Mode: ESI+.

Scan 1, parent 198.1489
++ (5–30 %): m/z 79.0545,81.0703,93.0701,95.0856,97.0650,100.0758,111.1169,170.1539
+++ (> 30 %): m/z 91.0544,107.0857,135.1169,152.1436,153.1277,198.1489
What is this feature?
Assigned ions: 135.1169 C10H15+, 91.0544 C7H7+. Composition C11H20NO2+; not identified further. (p = 1.00). It comes off at 186 s.

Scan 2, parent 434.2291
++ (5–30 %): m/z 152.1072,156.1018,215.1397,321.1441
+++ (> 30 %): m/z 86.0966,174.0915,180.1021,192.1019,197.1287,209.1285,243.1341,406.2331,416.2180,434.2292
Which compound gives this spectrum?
Fragments: 180.1021 C10H14NO2+, 174.0915 C11H12NO+, 86.0966 C5H12N+. C22H32N3O6+; most likely C22H31N3O6 as [M+H]+. No structure assigned. (p = 0.87). It comes off at 188 s.

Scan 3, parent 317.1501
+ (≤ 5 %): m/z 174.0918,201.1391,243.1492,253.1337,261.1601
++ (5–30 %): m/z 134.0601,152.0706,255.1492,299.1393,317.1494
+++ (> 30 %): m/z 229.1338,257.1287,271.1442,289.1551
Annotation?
Main product ions: 289.1551 C16H21N2O3+, 229.1338 C14H17N2O+. C17H21N2O4+; most likely C17H20N2O4 as [M+H]+. No structure assigned. Class: Tetrapyrroles and derivatives. (p = 0.86). It comes off at 193 s.
Ranked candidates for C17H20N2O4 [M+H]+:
  11% CCC1=C(C)C(=O)NC1=Cc1[nH]c(C=O)c(CCC(=O)O)c1C (in silico)
  5% CCC1=C(C)C(=Cc2[nH]c(C=O)c(CCC(=O)O)c2C)NC1=O (in silico)
  84% none of these

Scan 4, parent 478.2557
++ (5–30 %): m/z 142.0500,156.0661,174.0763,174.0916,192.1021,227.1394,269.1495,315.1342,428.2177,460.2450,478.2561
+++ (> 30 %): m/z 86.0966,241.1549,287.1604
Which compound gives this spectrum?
Fragments: 287.1604 C13H23N2O5+, 241.1549 C12H21N2O3+, 86.0966 C5H12N+. C24H36N3O7+; most likely C24H35N3O7 as [M+H]+. No structure assigned. (p = 0.92). It comes off at 203 s.

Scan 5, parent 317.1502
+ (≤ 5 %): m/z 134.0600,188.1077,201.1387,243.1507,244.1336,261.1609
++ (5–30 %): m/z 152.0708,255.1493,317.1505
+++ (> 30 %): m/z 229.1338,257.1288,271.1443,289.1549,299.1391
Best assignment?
C17H21N2O4+; most likely C17H20N2O4 as [M+H]+. No structure assigned. Class: Tetrapyrroles and derivatives. (p = 0.86). It comes off at 215 s.
Ranked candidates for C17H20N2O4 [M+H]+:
  11% CCC1=C(C)C(=O)NC1=Cc1[nH]c(C=O)c(CCC(=O)O)c1C (in silico)
  5% CCC1=C(C)C(=Cc2[nH]c(C=O)c(CCC(=O)O)c2C)NC1=O (in silico)
  84% none of these

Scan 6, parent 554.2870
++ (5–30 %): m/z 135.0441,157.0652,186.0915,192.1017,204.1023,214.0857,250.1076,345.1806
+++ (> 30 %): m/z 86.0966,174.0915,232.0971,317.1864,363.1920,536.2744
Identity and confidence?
Assigned ions: 363.1920 C19H27N2O5+, 317.1864 C18H25N2O3+, 232.0971 C13H14NO3+, 86.0966 C5H12N+. C30H40N3O7+; most likely C30H39N3O7 as [M+H]+. No structure assigned. Class: Carboxylic acids and derivatives. (p = 0.97). It comes off at 218 s.

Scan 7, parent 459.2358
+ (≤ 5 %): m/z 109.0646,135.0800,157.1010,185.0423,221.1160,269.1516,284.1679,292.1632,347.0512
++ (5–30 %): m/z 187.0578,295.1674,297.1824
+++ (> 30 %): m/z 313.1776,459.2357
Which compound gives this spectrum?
Fragment formulas: 313.1776 C18H26NaO3+, 187.0578 C6H12NaO5+. C24H36NaO7+; most likely C24H36O7 as [M+Na]+. No structure assigned. (p = 0.93). It comes off at 223 s.

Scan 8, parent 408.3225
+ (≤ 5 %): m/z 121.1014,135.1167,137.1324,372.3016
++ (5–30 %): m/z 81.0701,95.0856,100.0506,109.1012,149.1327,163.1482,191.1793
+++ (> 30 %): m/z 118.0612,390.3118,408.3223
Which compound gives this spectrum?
Main product ions: 390.3118 C23H40N3O2+, 118.0612 C3H8N3O2+. C23H42N3O3+; most likely C23H41N3O3 as [M+H]+. No structure assigned. (p = 0.97). It comes off at 242 s.

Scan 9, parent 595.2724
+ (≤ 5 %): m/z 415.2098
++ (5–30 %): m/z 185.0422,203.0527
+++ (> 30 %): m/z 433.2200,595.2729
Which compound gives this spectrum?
Peaks explained: 433.2200 C22H34NaO7+, 203.0527 C6H12NaO6+, 185.0422 C6H10NaO5+. C28H44NaO12+; most likely C28H44O12 as [M+Na]+. No structure assigned. (p = 0.99). It comes off at 245 s.

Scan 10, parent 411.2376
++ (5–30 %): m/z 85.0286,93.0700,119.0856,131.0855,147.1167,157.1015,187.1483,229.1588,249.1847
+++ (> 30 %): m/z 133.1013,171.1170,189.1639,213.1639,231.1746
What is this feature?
Composition C22H35O7+; not identified further. (p = 0.96). It comes off at 245 s.

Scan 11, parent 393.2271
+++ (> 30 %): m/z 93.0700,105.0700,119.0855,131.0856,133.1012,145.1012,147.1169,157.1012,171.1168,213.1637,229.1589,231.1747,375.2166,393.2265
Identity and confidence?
Assigned ions: 231.1747 C16H23O+, 145.1012 C11H13+. Composition C22H33O6+; not identified further. (p = 1.00). It comes off at 246 s.

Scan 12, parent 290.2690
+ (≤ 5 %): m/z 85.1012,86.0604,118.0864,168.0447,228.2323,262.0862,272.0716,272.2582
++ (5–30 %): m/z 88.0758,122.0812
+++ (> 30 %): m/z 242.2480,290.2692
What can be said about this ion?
Main product ions: 242.2480 C15H32NO+, 88.0758 C4H10NO+. C16H36NO3+; most likely C16H35NO3 as [M+H]+. No structure assigned. Class: Organonitrogen compounds. (p = 0.80). It comes off at 249 s.
Ranked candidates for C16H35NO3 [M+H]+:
  30% N,N-bis(2-hydroxyethyl)dodecan-1-amine oxide, CCCCCCCCCCCC[N+]([O-])(CCO)CCO
  70% none of these

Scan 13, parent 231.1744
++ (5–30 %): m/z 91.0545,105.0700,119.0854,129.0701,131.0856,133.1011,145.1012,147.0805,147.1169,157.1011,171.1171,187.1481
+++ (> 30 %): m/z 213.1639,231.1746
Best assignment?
Main product ions: 213.1639 C16H21+, 171.1171 C13H15+, 147.1169 C11H15+, 147.0805 C10H11O+, 133.1011 C10H13+, 105.0700 C8H9+. Composition C16H23O+; not identified further. (p = 1.00). It comes off at 251 s.

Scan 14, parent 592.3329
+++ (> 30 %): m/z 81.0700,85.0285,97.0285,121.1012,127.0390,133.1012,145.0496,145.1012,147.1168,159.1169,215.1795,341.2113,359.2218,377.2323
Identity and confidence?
C28H50NO12+; most likely C28H46O12 as [M+NH4]+. No structure assigned. (p = 1.00). It comes off at 252 s.

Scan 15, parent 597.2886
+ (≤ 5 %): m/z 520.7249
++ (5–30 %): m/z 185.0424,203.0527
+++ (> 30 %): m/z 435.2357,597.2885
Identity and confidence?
Fragments: 435.2357 C22H36NaO7+, 203.0527 C6H12NaO6+. Composition C28H46NaO12+; not identified further. (p = 0.92). It comes off at 252 s.

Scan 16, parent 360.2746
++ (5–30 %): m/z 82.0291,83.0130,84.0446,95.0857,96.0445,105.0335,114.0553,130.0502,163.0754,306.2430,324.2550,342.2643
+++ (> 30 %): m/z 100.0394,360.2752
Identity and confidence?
Main product ions: 342.2643 C19H36NO4+, 324.2550 C19H34NO3+, 163.0754 C10H11O2+, 100.0394 C4H6NO2+, 83.0130 C4H3O2+, 82.0291 C4H4NO+. Composition C19H38NO5+; not identified further. (p = 0.99). It comes off at 254 s.

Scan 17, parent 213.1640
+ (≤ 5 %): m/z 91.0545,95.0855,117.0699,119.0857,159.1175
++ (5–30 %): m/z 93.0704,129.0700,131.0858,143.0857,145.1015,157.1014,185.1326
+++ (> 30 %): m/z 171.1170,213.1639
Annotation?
Peaks explained: 171.1170 C13H15+, 157.1014 C12H13+, 143.0857 C11H11+. Composition C16H21+; not identified further. (p = 1.00) May be an in-source fragment of scan 13. It comes off at 254 s.

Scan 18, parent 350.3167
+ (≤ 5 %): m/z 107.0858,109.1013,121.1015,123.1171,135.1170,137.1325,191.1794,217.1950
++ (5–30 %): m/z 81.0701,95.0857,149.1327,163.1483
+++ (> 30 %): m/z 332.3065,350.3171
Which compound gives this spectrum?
Fragments: 332.3065 C21H38N3+, 81.0701 C6H9+. C21H40N3O+; most likely C21H39N3O as [M+H]+. No structure assigned. Class: Prenol lipids. (p = 0.89). It comes off at 256 s.

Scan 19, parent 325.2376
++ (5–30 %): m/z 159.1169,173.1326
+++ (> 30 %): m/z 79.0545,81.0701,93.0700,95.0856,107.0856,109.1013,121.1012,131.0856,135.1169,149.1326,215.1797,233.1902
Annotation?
Fragment formulas: 233.1902 C16H25O+, 215.1797 C16H23+, 149.1326 C11H17+, 135.1169 C10H15+, 93.0700 C7H9+, 81.0701 C6H9+. Composition C19H33O4+; not identified further. (p = 1.00). It comes off at 261 s.

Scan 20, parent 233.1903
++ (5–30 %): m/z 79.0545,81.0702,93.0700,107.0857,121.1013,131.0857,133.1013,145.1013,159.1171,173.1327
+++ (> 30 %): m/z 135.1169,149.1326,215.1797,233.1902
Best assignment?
Fragments: 215.1797 C16H23+, 135.1169 C10H15+. Composition C16H25O+; not identified further. Possibly formed in the source. (p = 1.00) Possibly an in-source product of scan 19. It comes off at 262 s.

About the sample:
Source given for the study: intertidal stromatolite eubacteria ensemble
Acquired on: Q Exactive
Study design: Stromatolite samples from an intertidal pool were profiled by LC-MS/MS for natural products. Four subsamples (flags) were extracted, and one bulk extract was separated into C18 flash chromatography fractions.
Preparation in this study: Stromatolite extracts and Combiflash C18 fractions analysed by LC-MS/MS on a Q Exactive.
Setting: intertidal pool
Data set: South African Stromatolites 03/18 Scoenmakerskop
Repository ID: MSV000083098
